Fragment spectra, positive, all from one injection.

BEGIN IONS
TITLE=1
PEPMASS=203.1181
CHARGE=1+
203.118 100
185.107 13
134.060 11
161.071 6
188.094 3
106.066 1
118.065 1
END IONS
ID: Composition C12H15N2O+; not identified further. Estimated probability 0.99. RT 77 s.
Annotated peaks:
- 106.066 = C7H8N+ (loss of C5H7NO)
- 118.065 = C8H8N+ (loss of C4H7NO)
- 134.060 = C8H8NO+ (loss of C4H7N)
- 161.071 = C9H9N2O+ (loss of C3H6)
- 185.107 = C12H13N2+ (loss of H2O)
- 188.094 = C11H12N2O+•
- 203.118 = C12H15N2O+ precursor

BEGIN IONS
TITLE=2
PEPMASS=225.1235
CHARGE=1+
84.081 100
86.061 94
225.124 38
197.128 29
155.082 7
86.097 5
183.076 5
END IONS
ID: Likely formula C11H16N2O3 ([M+H]+, ion C11H17N2O3+). Estimated probability 0.86. RT 75 s.
Annotated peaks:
- 84.081 = C5H10N+
- 86.061 = C4H8NO+
- 86.097 = C5H12N+
- 155.082 = C7H11N2O2+ (loss of C4H6O)
- 183.076 = C8H11N2O3+ (loss of C3H6)
- 197.128 = C10H17N2O2+ (loss of CO)
- 225.124 = C11H17N2O3+ precursor

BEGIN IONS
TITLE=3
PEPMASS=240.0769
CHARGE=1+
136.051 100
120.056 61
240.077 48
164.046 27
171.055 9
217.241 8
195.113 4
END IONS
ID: Likely formula C13H9N3O2 ([M+H]+, ion C13H10N3O2+). Estimated probability 0.98. RT 70 s.
Annotated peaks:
- 120.056 = C6H6N3+
- 136.051 = C6H6N3O+
- 164.046 = C7H6N3O2+ (loss of C6H4)
- 171.055 = C10H7N2O+ (loss of C3H3NO)
- 240.077 = C13H10N3O2+ precursor

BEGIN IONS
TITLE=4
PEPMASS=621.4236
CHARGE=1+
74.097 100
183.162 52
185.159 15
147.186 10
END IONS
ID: Unassigned. RT 70 s.

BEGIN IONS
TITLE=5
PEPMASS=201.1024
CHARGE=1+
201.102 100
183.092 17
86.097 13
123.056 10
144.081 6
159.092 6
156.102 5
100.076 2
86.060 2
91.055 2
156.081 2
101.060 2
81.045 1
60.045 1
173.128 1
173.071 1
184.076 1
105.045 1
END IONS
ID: Composition C12H13N2O+; not identified further. Estimated probability 0.99. RT 68 s.
Annotated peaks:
- 60.045 = C2H6NO+
- 81.045 = C4H5N2+
- 86.060 = C4H8NO+
- 91.055 = C7H7+
- 105.045 = C6H5N2+ (loss of C6H8O)
- 123.056 = C6H7N2O+ (loss of C6H6)
- 144.081 = C10H10N+ (loss of C2H3NO)
- 156.081 = C11H10N+ (loss of CH3NO)
- 159.092 = C10H11N2+ (loss of C2H2O)
- 173.071 = C10H9N2O+ (loss of C2H4)
- 183.092 = C12H11N2+ (loss of H2O)
- 184.076 = C12H10NO+ (loss of NH3)
- 201.102 = C12H13N2O+ precursor

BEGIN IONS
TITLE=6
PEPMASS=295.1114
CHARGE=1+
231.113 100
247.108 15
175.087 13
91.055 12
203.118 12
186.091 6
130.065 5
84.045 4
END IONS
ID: Likely formula C14H18N2O3S ([M+H]+, ion C14H19N2O3S+). Estimated probability 0.95. RT 69 s.
Annotated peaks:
- 84.045 = C4H6NO+
- 91.055 = C7H7+
- 130.065 = C9H8N+
- 175.087 = C10H11N2O+
- 186.091 = C12H12NO+
- 203.118 = C12H15N2O+ (loss of C2H4O2S)
- 231.113 = C13H15N2O2+ (loss of CH4OS)
- 247.108 = C13H15N2O3+ (loss of CH4S)

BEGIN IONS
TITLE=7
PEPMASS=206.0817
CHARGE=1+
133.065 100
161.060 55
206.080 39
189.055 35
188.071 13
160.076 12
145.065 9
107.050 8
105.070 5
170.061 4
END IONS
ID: Composition C11H12NO3+; not identified further. Estimated probability 1.00. RT 72 s.
Annotated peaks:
- 105.070 = C8H9+
- 107.050 = C7H7O+ (loss of C4H5NO2)
- 133.065 = C9H9O+ (loss of C2H3NO2)
- 145.065 = C10H9O+ (loss of CH3NO2)
- 160.076 = C10H10NO+ (loss of CH2O2)
- 161.060 = C10H9O2+ (loss of CH3NO)
- 170.061 = C11H8NO+ (loss of 2 H2O)
- 188.071 = C11H10NO2+ (loss of H2O)
- 189.055 = C11H9O3+ (loss of NH3)
- 206.080 = C11H12NO3+ precursor

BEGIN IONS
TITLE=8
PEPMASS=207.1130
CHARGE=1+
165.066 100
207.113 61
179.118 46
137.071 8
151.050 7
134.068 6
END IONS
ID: Composition C11H15N2O2+; not identified further. Estimated probability 0.99. RT 76 s.
Annotated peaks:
- 137.071 = C7H9N2O+ (loss of C4H6O)
- 151.050 = C7H7N2O2+ (loss of C4H8)
- 165.066 = C8H9N2O2+ (loss of C3H6)
- 179.118 = C10H15N2O+ (loss of CO)
- 207.113 = C11H15N2O2+ precursor

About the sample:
Source: Bacillus subtilis
Treatment: sulfadimethoxine
Study: ChemProp2-Xenobiotic Metabolism
Keywords: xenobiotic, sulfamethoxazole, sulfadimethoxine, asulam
